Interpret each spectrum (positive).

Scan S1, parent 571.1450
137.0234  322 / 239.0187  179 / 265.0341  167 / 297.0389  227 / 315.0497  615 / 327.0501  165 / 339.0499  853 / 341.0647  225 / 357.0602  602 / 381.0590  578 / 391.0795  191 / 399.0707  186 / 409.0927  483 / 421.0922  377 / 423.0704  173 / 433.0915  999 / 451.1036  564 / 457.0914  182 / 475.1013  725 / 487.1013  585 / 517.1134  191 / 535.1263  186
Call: Ion C28H27O13+, likely [M+H]+ of C28H26O13; structure open. Eluted at 279 s.

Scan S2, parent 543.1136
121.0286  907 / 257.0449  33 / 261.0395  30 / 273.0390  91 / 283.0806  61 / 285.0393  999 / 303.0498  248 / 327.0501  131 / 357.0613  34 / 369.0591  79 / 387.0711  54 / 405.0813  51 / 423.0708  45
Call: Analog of 3-[2-O-(4-Hydroxybenzoyl)-beta-D-glucopyranosyl]-2,4,4',6-tetrahydroxybenzophenone (O=C(OC1C(c2c(O)cc(O)c(C(=O)c3ccc(O)cc3)c2O)OC(CO)C(O)C1O)c1ccc(O)cc1); mass difference +13.9793, +O -H2. 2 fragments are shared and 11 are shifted. Formula C26H22O13, [M+H]+. Most simply CH2 oxidized to a carbonyl, position undetermined. The formula is firmer than the structure. Eluted at 280 s.

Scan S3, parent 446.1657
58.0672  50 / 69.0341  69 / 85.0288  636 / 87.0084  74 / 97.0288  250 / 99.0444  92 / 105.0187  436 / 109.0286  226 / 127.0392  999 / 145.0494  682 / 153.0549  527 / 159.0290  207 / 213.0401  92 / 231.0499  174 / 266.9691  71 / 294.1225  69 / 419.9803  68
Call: Ion C19H28NO11+, likely [M+NH4]+ of C19H24O11; structure open. Likely class: Organooxygen compounds. Eluted at 284 s.
Structure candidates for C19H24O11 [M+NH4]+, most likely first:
0.11 C=CCc1cc(OC)c(O)c(OC2OC(COC(=O)CC(=O)O)C(O)C(O)C2O)c1 (in silico)
0.89 something else

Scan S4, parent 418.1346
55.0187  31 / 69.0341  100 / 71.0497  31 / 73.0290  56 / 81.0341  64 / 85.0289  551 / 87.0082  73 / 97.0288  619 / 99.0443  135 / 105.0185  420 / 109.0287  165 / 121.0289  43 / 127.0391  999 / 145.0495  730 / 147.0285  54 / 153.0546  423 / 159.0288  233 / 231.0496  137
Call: Ion C17H24NO11+, likely [M+NH4]+ of C17H20O11; structure open. Likely class: Organooxygen compounds. Eluted at 285 s.
Structure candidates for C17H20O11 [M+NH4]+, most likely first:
0.11 COC(=O)c1ccccc1OC1OC(COC(=O)CC(=O)O)C(O)C(O)C1O (in silico)
0.89 something else

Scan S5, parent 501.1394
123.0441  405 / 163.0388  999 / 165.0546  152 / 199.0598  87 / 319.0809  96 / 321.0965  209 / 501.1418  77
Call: The ion is C25H25O11+. Eluted at 289 s.

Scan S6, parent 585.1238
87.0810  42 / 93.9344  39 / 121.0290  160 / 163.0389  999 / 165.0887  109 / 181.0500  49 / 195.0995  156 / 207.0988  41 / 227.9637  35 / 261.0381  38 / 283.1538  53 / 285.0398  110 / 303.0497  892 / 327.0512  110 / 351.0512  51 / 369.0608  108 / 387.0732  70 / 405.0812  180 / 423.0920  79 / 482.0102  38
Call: Ion C28H25O14+, likely [M+H]+ of C28H24O14; structure open. Likely class: Benzopyrans. Eluted at 300 s.
Structure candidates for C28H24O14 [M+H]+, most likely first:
0.07 O=C(C=Cc1ccc(O)c(O)c1)OCC1OC(c2c(O)cc3oc4cc(O)c(O)cc4c(=O)c3c2O)C(O)C(O)C1O (in silico)
0.06 O=C(C=Cc1ccc(O)c(O)c1)OC1C(c2c(O)cc3oc4cc(O)c(O)cc4c(=O)c3c2O)OC(CO)C(O)C1O
0.05 O=C(C=Cc1ccc(O)c(O)c1)OC1C(O)C(CO)OC(c2c(O)cc3oc4cc(O)c(O)cc4c(=O)c3c2O)C1O
0.03 O=C(C=Cc1ccc(O)c(O)c1)Oc1cc2oc3cc(O)c(O)cc3c(=O)c2c(O)c1C1OC(CO)C(O)C(O)C1O
0.79 something else

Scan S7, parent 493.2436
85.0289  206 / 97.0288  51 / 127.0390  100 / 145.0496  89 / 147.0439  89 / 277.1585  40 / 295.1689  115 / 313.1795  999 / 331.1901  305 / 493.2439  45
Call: Tentative composition C26H37O9+. Eluted at 302 s.

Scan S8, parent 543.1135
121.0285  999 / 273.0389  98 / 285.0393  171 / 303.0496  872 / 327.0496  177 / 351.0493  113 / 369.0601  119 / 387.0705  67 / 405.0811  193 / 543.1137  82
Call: Ion C26H23O13+, likely [M+H]+ of C26H22O13; structure open. Likely class: Benzopyrans. Eluted at 302 s.
Structure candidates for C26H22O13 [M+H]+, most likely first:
0.44 muraxanthone, O=C(OC1C(c2c(O)cc3oc4cc(O)c(O)cc4c(=O)c3c2O)OC(CO)C(O)C1O)c1ccc(O)cc1
0.56 something else

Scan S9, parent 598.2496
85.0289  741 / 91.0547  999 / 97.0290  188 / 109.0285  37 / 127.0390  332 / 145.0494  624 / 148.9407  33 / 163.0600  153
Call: Ion C28H40NO13+, likely [M+NH4]+ of C28H36O13; structure open. Eluted at 312 s.

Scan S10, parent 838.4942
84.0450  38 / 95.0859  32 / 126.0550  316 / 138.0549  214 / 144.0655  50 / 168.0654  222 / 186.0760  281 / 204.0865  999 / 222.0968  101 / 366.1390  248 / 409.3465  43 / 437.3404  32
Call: The ion is C44H72NO14+. Eluted at 313 s.

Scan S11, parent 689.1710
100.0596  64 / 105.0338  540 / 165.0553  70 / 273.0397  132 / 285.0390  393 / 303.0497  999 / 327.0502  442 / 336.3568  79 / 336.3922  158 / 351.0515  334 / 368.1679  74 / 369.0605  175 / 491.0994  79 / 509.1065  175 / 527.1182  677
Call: Ion C32H33O17+, likely [M+H]+ of C32H32O17; structure open. Likely class: Benzopyrans. Eluted at 315 s.

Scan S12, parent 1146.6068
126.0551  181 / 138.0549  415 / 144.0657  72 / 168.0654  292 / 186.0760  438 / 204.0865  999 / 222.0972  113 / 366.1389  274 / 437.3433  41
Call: The ion is C56H92NO23+. This ion alone may not settle the call. Eluted at 319 s.

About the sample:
Organism: Cola nitida
MS platform: Orbitrap Fusion
Sample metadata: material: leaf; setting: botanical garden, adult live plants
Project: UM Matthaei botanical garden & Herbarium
